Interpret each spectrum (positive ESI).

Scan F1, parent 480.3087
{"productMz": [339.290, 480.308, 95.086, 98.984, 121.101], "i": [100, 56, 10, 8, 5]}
Ion formula C23H47NO7P+; adduct and structure open. Retention time: 12.1 min.
Fragment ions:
  95.086 = C7H11+
  98.984 = H4O4P+
  121.101 = C9H13+
  339.290 = C21H39O3+
  480.308 = C23H47NO7P+ precursor

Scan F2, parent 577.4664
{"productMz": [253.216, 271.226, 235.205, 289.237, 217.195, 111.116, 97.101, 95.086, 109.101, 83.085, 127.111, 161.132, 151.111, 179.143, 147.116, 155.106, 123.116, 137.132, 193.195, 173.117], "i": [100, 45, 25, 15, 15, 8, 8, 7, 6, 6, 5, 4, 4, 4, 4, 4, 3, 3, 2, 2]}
Ion formula C32H65O8+; adduct and structure open. Retention time: 9.4 min.
Fragment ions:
  83.085 = C6H11+
  95.086 = C7H11+
  97.101 = C7H13+
  109.101 = C8H13+
  111.116 = C8H15+
  127.111 = C8H15O+
  151.111 = C10H15O+
  161.132 = C12H17+
  217.195 = C16H25+
  235.205 = C16H27O+
  253.216 = C16H29O2+
  271.226 = C16H31O3+
  289.237 = C16H33O4+

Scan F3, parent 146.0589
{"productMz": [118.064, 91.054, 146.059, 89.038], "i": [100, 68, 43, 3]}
Ion formula C9H8NO+; adduct and structure open. Retention time: 4.7 min.
Fragment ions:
  91.054 = C7H7+ loss of C2HNO
  118.064 = C8H8N+ loss of CO
  146.059 = C9H8NO+ precursor

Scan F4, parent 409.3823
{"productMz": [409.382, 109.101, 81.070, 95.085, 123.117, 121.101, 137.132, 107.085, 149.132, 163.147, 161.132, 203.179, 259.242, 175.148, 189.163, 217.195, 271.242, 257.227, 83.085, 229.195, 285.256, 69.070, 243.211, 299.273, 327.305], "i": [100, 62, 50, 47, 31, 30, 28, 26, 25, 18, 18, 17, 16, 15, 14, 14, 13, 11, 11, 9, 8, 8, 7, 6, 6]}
Ion formula C30H49+; adduct and structure open. Retention time: 19.4 min.
Fragment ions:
  69.070 = C5H9+
  81.070 = C6H9+
  83.085 = C6H11+
  95.085 = C7H11+
  107.085 = C8H11+
  109.101 = C8H13+
  121.101 = C9H13+
  123.117 = C9H15+
  137.132 = C10H17+
  149.132 = C11H17+
  161.132 = C12H17+
  163.147 = C12H19+
  175.148 = C13H19+
  189.163 = C14H21+
  203.179 = C15H23+
  217.195 = C16H25+
  229.195 = C17H25+
  243.211 = C18H27+
  257.227 = C19H29+
  259.242 = C19H31+
  271.242 = C20H31+
  285.256 = C21H33+
  299.273 = C22H35+
  327.305 = C24H39+ loss of C6H10
  409.382 = C30H49+ precursor

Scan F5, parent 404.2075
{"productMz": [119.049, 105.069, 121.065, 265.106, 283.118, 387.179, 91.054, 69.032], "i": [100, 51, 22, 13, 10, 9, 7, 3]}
Ion C22H30NO6+, likely [M+NH4]+ of C22H26O6; structure open. Retention time: 9.3 min.
Fragment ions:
  91.054 = C7H7+
  105.069 = C8H9+
  119.049 = C8H7O+
  121.065 = C8H9O+
  265.106 = C14H17O5+
  283.118 = C14H19O6+
  387.179 = C22H27O6+ loss of NH3
Chance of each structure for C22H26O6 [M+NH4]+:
  Cc1ccc(C2OC3COC(c4ccc(C)cc4)OC3C(C(O)CO)O2)cc1 0.44
  Cc1ccc(C2OCC(C(O)C(O)C3COC(c4ccc(C)cc4)O3)O2)cc1 0.07
  Cc1ccc(C2OCC(C3OC(c4ccc(C)cc4)OC3C(O)CO)O2)cc1 0.04
  Cc1cccc(C2OC3COC(c4cccc(C)c4)OC3C(C(O)CO)O2)c1 0.03
  other 0.42

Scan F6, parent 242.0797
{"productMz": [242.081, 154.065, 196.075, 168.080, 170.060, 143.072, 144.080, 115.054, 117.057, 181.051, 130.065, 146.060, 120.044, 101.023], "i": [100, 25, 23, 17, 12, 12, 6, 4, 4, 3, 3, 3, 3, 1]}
Ion C14H12NO3+, likely [M+H]+ of C14H11NO3; structure open. Retention time: 6.9 min.
Fragment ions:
  101.023 = C4H5O3+
  115.054 = C9H7+
  120.044 = C7H6NO+
  130.065 = C9H8N+
  144.080 = C10H10N+ loss of C4H2O3
  146.060 = C9H8NO+ loss of C5H4O2
  154.065 = C11H8N+ loss of C3H4O3
  168.080 = C12H10N+ loss of C2H2O3
  170.060 = C11H8NO+ loss of C3H4O2
  196.075 = C13H10NO+ loss of CH2O2
  242.081 = C14H12NO3+ precursor

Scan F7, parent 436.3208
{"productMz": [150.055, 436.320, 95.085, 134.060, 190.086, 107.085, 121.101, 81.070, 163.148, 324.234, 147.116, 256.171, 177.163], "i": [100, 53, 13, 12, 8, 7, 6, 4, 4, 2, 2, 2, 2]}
Ion formula C29H42NO2+; adduct and structure open. Another ion of the same compound would help confirm this. Retention time: 13.6 min.
Fragment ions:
  81.070 = C6H9+
  95.085 = C7H11+
  107.085 = C8H11+
  121.101 = C9H13+
  134.060 = C8H8NO+
  150.055 = C8H8NO2+
  190.086 = C11H12NO2+
  436.320 = C29H42NO2+ precursor

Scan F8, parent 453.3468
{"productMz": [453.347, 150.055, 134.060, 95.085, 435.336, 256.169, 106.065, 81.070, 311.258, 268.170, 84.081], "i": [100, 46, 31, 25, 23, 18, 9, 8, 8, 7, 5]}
Ion formula C29H45N2O2+; adduct and structure open. Retention time: 10.9 min.
Fragment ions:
  81.070 = C6H9+
  84.081 = C5H10N+
  95.085 = C7H11+
  106.065 = C7H8N+
  134.060 = C8H8NO+
  150.055 = C8H8NO2+
  256.169 = C17H22NO+
  268.170 = C18H22NO+
  435.336 = C29H43N2O+ loss of H2O
  453.347 = C29H45N2O2+ precursor

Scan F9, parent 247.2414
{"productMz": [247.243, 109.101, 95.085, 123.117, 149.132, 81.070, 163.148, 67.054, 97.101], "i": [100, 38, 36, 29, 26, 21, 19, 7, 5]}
Ion formula C18H31+; adduct and structure open. Retention time: 14.7 min.
Fragment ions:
  67.054 = C5H7+
  81.070 = C6H9+
  95.085 = C7H11+
  97.101 = C7H13+
  109.101 = C8H13+
  123.117 = C9H15+
  149.132 = C11H17+ loss of C7H14
  163.148 = C12H19+ loss of C6H12
  247.243 = C18H31+ precursor

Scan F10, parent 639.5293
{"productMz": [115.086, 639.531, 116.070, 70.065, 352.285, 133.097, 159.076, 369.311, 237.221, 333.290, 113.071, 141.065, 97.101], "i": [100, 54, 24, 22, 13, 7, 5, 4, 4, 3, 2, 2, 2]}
Ion C37H71N2O6+, likely [M+H]+ of C37H70N2O6; structure open. Retention time: 18.1 min.
Fragment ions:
  70.065 = C4H8N+
  115.086 = C5H11N2O+
  116.070 = C5H10NO2+
  133.097 = C5H13N2O2+
  159.076 = C6H11N2O3+
  352.285 = C21H38NO3+
  369.311 = C21H41N2O3+
  639.531 = C37H71N2O6+ precursor

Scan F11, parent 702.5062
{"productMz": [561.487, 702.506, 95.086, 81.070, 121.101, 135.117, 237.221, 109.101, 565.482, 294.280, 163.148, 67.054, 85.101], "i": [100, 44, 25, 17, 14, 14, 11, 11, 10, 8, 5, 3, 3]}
phosphatidylethanolamine; PE 33:2; C38H72NO8P; [M+H]+. Retention time: 22.6 min.
Fragment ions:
  81.070 = C6H9+
  95.086 = C7H11+
  109.101 = C8H13+
  121.101 = C9H13+
  135.117 = C10H15+
  163.148 = C12H19+
  237.221 = C16H29O+
  294.280 = C19H36NO+
  561.487 = C36H65O4+
  565.482 = C35H65O5+
  702.506 = C38H73NO8P+ precursor

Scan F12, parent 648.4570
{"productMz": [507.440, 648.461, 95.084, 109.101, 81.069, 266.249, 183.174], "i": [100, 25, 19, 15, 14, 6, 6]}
[M+H]+ of PE 29:1, C34H66NO8P (rule-based lipid annotation). Retention time: 18.8 min.
Fragment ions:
  81.069 = C6H9+
  95.084 = C7H11+
  109.101 = C8H13+
  183.174 = C12H23O+
  266.249 = C17H32NO+
  507.440 = C32H59O4+
  648.461 = C34H67NO8P+ precursor

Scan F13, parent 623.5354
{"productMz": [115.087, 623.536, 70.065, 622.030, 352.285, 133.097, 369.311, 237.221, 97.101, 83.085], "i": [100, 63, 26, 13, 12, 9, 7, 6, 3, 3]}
Ion C37H71N2O5+, likely [M+H]+ of C37H70N2O5; structure open. Class: Carboxylic acids and derivatives. Retention time: 20.1 min.
Fragment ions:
  70.065 = C4H8N+
  115.087 = C5H11N2O+
  133.097 = C5H13N2O2+
  237.221 = C16H29O+
  352.285 = C21H38NO3+
  369.311 = C21H41N2O3+
  623.536 = C37H71N2O5+ precursor
Chance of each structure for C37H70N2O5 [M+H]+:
  CCCCCCC=CCCCCCCCC(=O)OC(CCCCCCCCCCCCC)CC(=O)NC(CCCN)C(=O)O (in silico) 0.12
  CCCCCCC=CCCCCCCCC(=O)OC(CCCCCCCC)CCCCCCC(=O)NC(CCCN)C(=O)O 0.10
  CCCCCCC=CCCCCCCCC(=O)OC(CCCCCCC)CCCCCCCC(=O)NC(CCCN)C(=O)O (in silico) 0.03
  other 0.75

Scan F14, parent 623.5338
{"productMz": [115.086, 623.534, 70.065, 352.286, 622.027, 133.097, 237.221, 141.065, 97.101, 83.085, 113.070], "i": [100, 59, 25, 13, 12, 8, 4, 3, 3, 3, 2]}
Ion C37H71N2O5+, likely [M+H]+ of C37H70N2O5; structure open. Class: Carboxylic acids and derivatives. Retention time: 19.6 min.
Fragment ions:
  70.065 = C4H8N+
  115.086 = C5H11N2O+
  133.097 = C5H13N2O2+
  352.286 = C21H38NO3+
  623.534 = C37H71N2O5+ precursor
Chance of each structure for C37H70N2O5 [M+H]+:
  CCCCCCC=CCCCCCCCC(=O)OC(CCCCCCCCCCCCC)CC(=O)NC(CCCN)C(=O)O (in silico) 0.12
  CCCCCCC=CCCCCCCCC(=O)OC(CCCCCCCC)CCCCCCC(=O)NC(CCCN)C(=O)O 0.10
  CCCCCCC=CCCCCCCCC(=O)OC(CCCCCCC)CCCCCCCC(=O)NC(CCCN)C(=O)O (in silico) 0.03
  other 0.75

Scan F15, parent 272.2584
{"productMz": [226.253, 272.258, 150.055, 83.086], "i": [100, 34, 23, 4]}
Ion formula C16H34NO2+; adduct and structure open. Retention time: 10.8 min.
Fragment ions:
  226.253 = C15H32N+ loss of CH2O2
  272.258 = C16H34NO2+ precursor

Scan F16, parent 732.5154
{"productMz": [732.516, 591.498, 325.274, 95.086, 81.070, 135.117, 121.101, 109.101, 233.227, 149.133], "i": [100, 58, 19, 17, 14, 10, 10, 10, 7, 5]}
Ion formula C39H75NO9P+; adduct and structure open. Retention time: 22.8 min.
Fragment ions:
  81.070 = C6H9+
  95.086 = C7H11+
  109.101 = C8H13+
  121.101 = C9H13+
  135.117 = C10H15+
  149.133 = C11H17+
  233.227 = C17H29+
  325.274 = C20H37O3+
  591.498 = C37H67O5+
  732.516 = C39H75NO9P+ precursor

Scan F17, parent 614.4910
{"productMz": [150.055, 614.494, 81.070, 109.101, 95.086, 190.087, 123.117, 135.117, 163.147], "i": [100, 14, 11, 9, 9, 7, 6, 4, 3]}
Ion formula C42H64NO2+; adduct and structure open. Class: Prenol lipids. Retention time: 20.7 min.
Fragment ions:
  81.070 = C6H9+
  95.086 = C7H11+
  109.101 = C8H13+
  123.117 = C9H15+
  150.055 = C8H8NO2+
  190.087 = C11H12NO2+
  614.494 = C42H64NO2+ precursor

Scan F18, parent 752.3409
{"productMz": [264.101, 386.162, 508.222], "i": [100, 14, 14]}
Ion C35H51N7NaO8S+, likely [M+Na]+ of C35H51N7O8S; structure open. Class: Carboxylic acids and derivatives. Another ion of the same compound would help confirm this. Retention time: 4.7 min.

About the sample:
Sample origin: Burkholderia multivorans
Mass spectrometer: impact II
Preparation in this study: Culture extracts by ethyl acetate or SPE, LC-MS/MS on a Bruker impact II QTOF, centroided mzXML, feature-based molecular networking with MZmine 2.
Time: 24 h
Medium: LB
Extract: ethyl acetate
Strain: CF1
Dataset: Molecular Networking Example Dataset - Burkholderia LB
Tags: Burkholderia, ornibactin
